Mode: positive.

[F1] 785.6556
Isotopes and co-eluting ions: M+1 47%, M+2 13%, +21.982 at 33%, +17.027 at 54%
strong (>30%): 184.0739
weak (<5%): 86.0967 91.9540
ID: Level 3: SM 40:2;O2 | C45H89N2O6P | [M+H]+. Only the total of carbons and double bonds is known. RT 13.8 min. Collision energy 27.5.
Fragment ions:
- 86.0967 C5H12N+
- 184.0739 C5H15NO4P+

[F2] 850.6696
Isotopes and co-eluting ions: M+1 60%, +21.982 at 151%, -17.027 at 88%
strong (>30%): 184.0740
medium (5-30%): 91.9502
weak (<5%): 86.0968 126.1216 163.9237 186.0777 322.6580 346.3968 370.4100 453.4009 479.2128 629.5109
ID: Level 3: PC O-42:5 | C50H92NO7P | [M+H]+. RT 13.8 min. Collision energy 27.5.
Fragment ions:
- 184.0740 C5H15NO4P+

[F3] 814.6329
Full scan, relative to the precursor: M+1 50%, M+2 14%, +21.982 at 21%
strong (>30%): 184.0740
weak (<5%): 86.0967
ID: Likely formula C46H88NO8P ([M+H]+, ion C46H89NO8P+). Class: Glycerophospholipids. RT 13.9 min. Collision energy 27.5.
Fragment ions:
- 184.0740 C5H15NO4P+

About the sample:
Organism: Mus musculus
Acquired on: Thermo Q Exactive Orbitrap
Material: blood plasma
Medium: control diet
Treatment: dimethyl fumarate
This injection: diet: ctrl; chromatography: Reversed phase; Thermo Acclaim C30 (150 x 2.1mm,3um)
Dataset: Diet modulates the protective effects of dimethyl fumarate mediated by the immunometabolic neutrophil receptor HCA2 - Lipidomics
